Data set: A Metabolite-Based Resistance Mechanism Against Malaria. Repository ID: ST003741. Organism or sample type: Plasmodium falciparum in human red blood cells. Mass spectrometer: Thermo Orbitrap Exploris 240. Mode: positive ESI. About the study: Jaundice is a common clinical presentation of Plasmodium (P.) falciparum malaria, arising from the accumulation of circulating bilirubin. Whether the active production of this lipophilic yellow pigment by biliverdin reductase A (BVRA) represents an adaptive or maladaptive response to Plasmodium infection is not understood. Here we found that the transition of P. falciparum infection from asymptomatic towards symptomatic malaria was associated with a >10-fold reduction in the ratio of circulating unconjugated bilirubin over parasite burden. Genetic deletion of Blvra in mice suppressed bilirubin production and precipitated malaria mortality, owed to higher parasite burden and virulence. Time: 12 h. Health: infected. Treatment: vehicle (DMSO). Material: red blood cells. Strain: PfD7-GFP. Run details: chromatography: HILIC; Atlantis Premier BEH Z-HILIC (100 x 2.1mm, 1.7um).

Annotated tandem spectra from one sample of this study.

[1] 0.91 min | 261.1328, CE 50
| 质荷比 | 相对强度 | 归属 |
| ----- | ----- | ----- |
| 55.0542 | 36.1 | C4H7+ |
| 83.0490 | 46.6 | C5H7O+ loss of C7H14O5 |
| 99.0441 | 8.2 | C5H7O2+ loss of C7H14O4 |
| 111.0438 | 21.5 | C6H7O2+ loss of C6H14O4 |
| 113.0600 | 16.5 | C6H9O2+ loss of C6H12O4 |
| 127.0755 | 12.7 | C7H11O2+ loss of C5H10O4 |
| 137.0603 | 5.2 | C8H9O2+ loss of C4H12O4 |
| 155.0701 | 100.0 | C8H11O3+ loss of C4H10O3 |
| 173.0802 | 10.1 | C8H13O4+ loss of C4H8O2 |
| 261.1334 | 7.9 | C12H21O6+ precursor |
Best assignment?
Composition C12H21O6+; not identified further.

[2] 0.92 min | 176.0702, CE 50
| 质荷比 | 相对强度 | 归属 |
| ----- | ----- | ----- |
| 120.0813 | 21.1 | C8H10N+ loss of C2O2 |
| 130.0649 | 100.0 | C9H8N+ loss of CH2O2 |
| 132.0443 | 37.8 | C8H6NO+ loss of C2H4O |
| 148.0759 | 12.8 | C9H10NO+ loss of CO |
| 158.0597 | 31.2 | C10H8NO+ loss of H2O |
Which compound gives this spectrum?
C10H10NO2+; most likely C10H9NO2 as [M+H]+. No structure assigned.

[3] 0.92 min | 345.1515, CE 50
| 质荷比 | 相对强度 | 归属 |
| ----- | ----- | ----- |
| 55.0542 | 20.2 | C4H7+ |
| 78.9091 | 13.2 |  |
| 83.0492 | 19.1 | C5H7O+ |
| 111.0442 | 46.5 | C6H7O2+ |
| 155.0708 | 48.3 | C8H11O3+ loss of C6H15NaO5 |
| 173.0811 | 49.0 | C8H13O4+ loss of C6H13NaO4 |
| 225.0998 | 14.3 |  |
| 285.1234 | 15.1 |  |
| 295.1072 | 16.6 |  |
| 345.1512 | 100.0 | C14H26NaO8+ precursor |
Best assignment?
Composition C14H26NaO8+; not identified further. Likely class: Fatty Acyls. Another ion of the same compound would help confirm this.

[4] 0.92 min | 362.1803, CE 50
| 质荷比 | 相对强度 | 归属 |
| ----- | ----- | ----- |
| 55.0543 | 8.0 | C4H7+ |
| 57.0698 | 15.8 | C4H9+ |
| 82.0650 | 11.9 | C5H8N+ |
| 83.0492 | 14.0 | C5H7O+ |
| 100.0756 | 100.0 | C5H10NO+ |
| 101.0598 | 9.3 | C5H9O2+ |
| 111.0440 | 65.0 | C6H7O2+ |
| 128.0705 | 88.0 | C6H10NO2+ |
| 155.0703 | 29.6 | C8H11O3+ |
| 173.0814 | 27.2 | C8H13O4+ loss of C8H15NO4 |
What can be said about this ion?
Composition C16H28NO8+; not identified further. Likely class: Carboxylic acids and derivatives.

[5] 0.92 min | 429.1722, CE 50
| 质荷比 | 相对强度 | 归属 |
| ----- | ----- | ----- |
| 60.0808 | 12.2 |  |
| 85.0283 | 100.0 | C4H5O2+ |
| 86.0319 | 19.6 |  |
| 99.8715 | 4.7 |  |
| 144.1025 | 5.2 |  |
| 257.0978 | 4.5 |  |
| 298.7416 | 4.0 |  |
| 398.7907 | 4.4 |  |
| 429.1748 | 17.9 | C18H30NaO10+ precursor |
What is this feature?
C18H30NaO10+; most likely C18H30O10 as [M+Na]+. No structure assigned. Likely class: Carboxylic acids and derivatives. Another ion of the same compound would help confirm this.

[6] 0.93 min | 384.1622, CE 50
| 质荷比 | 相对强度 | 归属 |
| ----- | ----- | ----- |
| 54.8964 | 7.4 |  |
| 59.0491 | 13.6 | C3H7O+ |
| 111.0444 | 10.9 | C6H7O2+ |
| 155.0711 | 12.2 | C8H11O3+ |
| 173.0809 | 23.7 | C8H13O4+ |
| 194.0226 | 7.4 |  |
| 223.1483 | 8.1 |  |
| 251.0153 | 6.8 |  |
| 356.8433 | 7.2 |  |
| 384.1619 | 100.0 | C16H27NNaO8+ precursor |
Best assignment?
C16H27NNaO8+; most likely C16H27NO8 as [M+Na]+. No structure assigned. Likely class: Carboxylic acids and derivatives. Another ion of the same compound would help confirm this.

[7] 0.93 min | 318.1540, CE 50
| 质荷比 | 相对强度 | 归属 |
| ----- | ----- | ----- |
| 54.8954 | 11.1 |  |
| 55.0542 | 24.7 | C4H7+ |
| 83.0488 | 13.4 | C5H7O+ |
| 100.0758 | 50.5 | C5H10NO+ |
| 101.0597 | 15.8 | C5H9O2+ |
| 111.0439 | 52.4 | C6H7O2+ |
| 118.9193 | 10.7 |  |
| 128.0706 | 31.5 | C6H10NO2+ loss of C8H14O5 |
| 155.0703 | 39.3 | C8H11O3+ loss of C6H13NO4 |
| 173.0805 | 100.0 | C8H13O4+ loss of C6H11NO3 |
Which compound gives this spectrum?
Ion formula probably C14H24NO7+.

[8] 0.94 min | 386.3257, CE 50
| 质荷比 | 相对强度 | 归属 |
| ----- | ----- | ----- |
| 57.0784 | 7.3 |  |
| 59.0490 | 7.7 | C3H7O+ |
| 60.0807 | 9.1 | C3H10N+ |
| 85.0283 | 100.0 | C4H5O2+ |
| 87.0439 | 7.8 | C4H7O2+ |
| 386.3270 | 18.9 | C22H44NO4+ precursor |
Best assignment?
Composition C22H44NO4+; not identified further. Likely class: Fatty Acyls.

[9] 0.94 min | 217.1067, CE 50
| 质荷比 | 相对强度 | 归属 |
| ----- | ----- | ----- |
| 55.0541 | 59.6 | C4H7+ loss of C6H10O5 |
| 83.0490 | 62.4 | C5H7O+ loss of C5H10O4 |
| 89.0597 | 7.9 | C4H9O2+ loss of C6H8O3 |
| 101.0596 | 34.3 | C5H9O2+ loss of C5H8O3 |
| 111.0439 | 86.0 | C6H7O2+ loss of C4H10O3 |
| 127.0755 | 13.8 | C7H11O2+ loss of C3H6O3 |
| 129.0548 | 14.6 | C6H9O3+ loss of C4H8O2 |
| 155.0701 | 100.0 | C8H11O3+ loss of C2H6O2 |
| 173.0805 | 48.6 | C8H13O4+ loss of C2H4O |
| 217.1053 | 41.2 | C10H17O5+ precursor |
Which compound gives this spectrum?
Composition C10H17O5+; not identified further.

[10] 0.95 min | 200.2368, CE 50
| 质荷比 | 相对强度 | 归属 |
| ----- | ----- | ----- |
| 55.9182 | 7.5 |  |
| 57.0698 | 100.0 | C4H9+ loss of C9H21N |
| 71.0854 | 44.4 | C5H11+ loss of C8H19N |
| 85.1011 | 19.1 | C6H13+ loss of C7H17N |
| 144.0141 | 7.2 |  |
| 200.2369 | 46.9 | C13H30N+ precursor |
What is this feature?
Composition C13H30N+; not identified further.

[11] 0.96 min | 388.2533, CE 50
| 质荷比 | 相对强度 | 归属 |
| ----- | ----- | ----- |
| 89.0596 | 100.0 | C4H9O2+ (piece *CCOCCO) |
| 133.0856 | 41.8 | C6H13O3+ (piece *CCOCCOCCO) |
| 138.0906 | 9.7 |  |
| 138.1048 | 8.4 |  |
| 177.1117 | 12.0 | C8H17O4+ (piece *CCOCCOCCOCCO) |
What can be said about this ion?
[M+NH4]+ of C16H34O9: Octaethylene glycol, OCCOCCOCCOCCOCCOCCOCCOCCO. Likely class: Organooxygen compounds.
Candidates for C16H34O9 [M+NH4]+, with the chance of each: Octaethylene glycol, OCCOCCOCCOCCOCCOCCOCCOCCO: 90%; none of these: 10%

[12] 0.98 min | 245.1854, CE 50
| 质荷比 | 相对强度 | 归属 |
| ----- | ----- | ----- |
| 55.0540 | 55.8 | C4H7+ loss of C8H18N2O3 |
| 72.0805 | 100.0 | C4H10N+ loss of C8H15NO3 |
| 86.0964 | 79.4 | C5H12N+ loss of C7H13NO3 |
| 177.0865 | 64.3 |  |
Which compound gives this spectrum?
C12H25N2O3+; most likely C12H24N2O3 as [M+H]+. No structure assigned.

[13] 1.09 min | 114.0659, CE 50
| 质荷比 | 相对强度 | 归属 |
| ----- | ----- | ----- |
| 43.0541 | 9.8 | C3H7+ loss of CHN3O |
| 44.0130 | 16.8 | CH2NO+ loss of C3H6N2 |
| 44.0494 | 100.0 | C2H6N+ loss of C2H2N2O |
| 55.0540 | 10.3 |  |
| 69.0697 | 34.6 |  |
| 79.0542 | 38.8 |  |
| 86.0712 | 8.4 | C3H8N3+ loss of CO |
| 96.0807 | 20.5 |  |
| 97.0647 | 9.8 |  |
| 114.0659 | 95.1 | C4H8N3O+ precursor |
What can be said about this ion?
C4H8N3O+; most likely C4H7N3O as [M+H]+. No structure assigned.
Candidates for C4H7N3O [M+H]+, with the chance of each: Creatinine, CN1CC(=O)NC1=N: 49%; none of these: 51%

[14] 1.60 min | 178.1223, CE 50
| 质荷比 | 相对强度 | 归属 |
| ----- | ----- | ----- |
| 57.0573 | 4.5 |  |
| 107.0494 | 17.5 | C7H7O+ loss of C4H9N |
| 154.0091 | 3.5 |  |
| 162.0908 | 6.1 | C10H12NO+ loss of CH4 |
| 163.0990 | 100.0 | C10H13NO+• |
| 178.1224 | 34.5 | C11H16NO+ precursor |
What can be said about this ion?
Composition C11H16NO+; not identified further.

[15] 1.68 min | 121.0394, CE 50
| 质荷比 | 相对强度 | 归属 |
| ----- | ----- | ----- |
| 66.0338 | 6.5 | C4H4N+ loss of C2HNO |
| 74.0788 | 6.5 |  |
| 93.0446 | 47.3 | C5H5N2+ loss of CO |
| 121.0396 | 100.0 | C6H5N2O+ precursor |
What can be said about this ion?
Composition C6H5N2O+; not identified further.

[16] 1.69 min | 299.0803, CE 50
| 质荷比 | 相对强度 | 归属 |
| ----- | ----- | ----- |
| 61.0105 | 100.0 | C2H5S+ |
| 75.0264 | 66.0 | C3H7S+ |
| 137.0459 | 18.4 | C5H5N4O+ (piece *n1cnc2c(=O)nc[nH]c21) |
| 145.0317 | 34.4 | C6H9O2S+ loss of C5H6N4O2 |
| 163.0422 | 24.8 | C6H11O3S+ (piece *C1OC(CSC)C(O)C1O) |
What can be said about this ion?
Neutral formula C11H14N4O4S ([M+H]+); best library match 5'-Methylthioinosine, SMILES CSCC1OC(n2cnc3c(=O)nc[nH]c32)C(O)C1O. Compound class: Nucleosides, nucleotides, and analogues > 5-deoxyribonucleosides.

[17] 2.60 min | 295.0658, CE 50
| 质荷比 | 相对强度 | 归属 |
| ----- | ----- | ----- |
| 57.9482 | 8.9 |  |
| 159.0277 | 100.0 | C5H4N4NaO+ loss of C5H4N4O |
| 273.9435 | 9.3 |  |
| 276.3021 | 10.1 |  |
| 276.8986 | 8.5 |  |
What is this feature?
Composition C10H8N8NaO2+; not identified further. Another ion of the same compound would help confirm this.

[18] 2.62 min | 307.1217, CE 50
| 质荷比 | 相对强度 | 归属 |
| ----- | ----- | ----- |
| 81.0446 | 15.1 | C4H5N2+ |
| 105.8591 | 12.5 |  |
| 122.0709 | 100.0 | C6H8N3+ loss of C8H11NO2S |
| 144.0479 | 30.4 | C6H10NOS+ loss of C8H9N3O |
| 164.0820 | 64.9 | C8H10N3O+ loss of C6H9NOS |
Annotation?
C14H19N4O2S+; most likely C14H19N4O2S as [M]+. No structure assigned. Likely class: Diazines.
Candidates for C14H19N4O2S [M]+, with the chance of each: CC(=O)Nc1nc(C)ncc1C[n+]1csc(CCO)c1C (in silico): 20%; CC(=O)OCCc1sc[n+](Cc2cnc(C)nc2N)c1C: 9%; CC(=O)Nc1ccc(C[n+]2csc(CCO)c2C)c(N)n1: 3%; none of these: 68%

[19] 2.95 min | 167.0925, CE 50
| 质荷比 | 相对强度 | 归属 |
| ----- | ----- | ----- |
| 81.0448 | 100.0 | C4H5N2+ loss of C3H6N2O |
| 122.0711 | 58.2 | C6H8N3+ loss of CH3NO |
| 167.0932 | 88.0 | C7H11N4O+ precursor |
Which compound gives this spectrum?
C7H11N4O+; most likely C7H10N4O as [M+H]+. No structure assigned.
Candidates for C7H10N4O [M+H]+, with the chance of each: 4-amino-5-formamidomethyl-2-methylpyrimidine, Cc1ncc(CNC=O)c(N)n1: 38%; 3-methyl-7,8-dihydro-4H-imidazo[4,5-d][1,3]diazepin-8-ol, Cn1cnc2c1NC=NCC2O: 4%; none of these: 58%

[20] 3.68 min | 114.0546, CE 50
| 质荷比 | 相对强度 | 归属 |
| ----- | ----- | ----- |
| 44.0494 | 100.0 | C2H6N+ loss of C3H2O2 |
| 63.0822 | 8.6 |  |
| 86.0716 | 13.5 |  |
| 114.0556 | 21.3 | C5H8NO2+ precursor |
Identity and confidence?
Composition C5H8NO2+; not identified further.
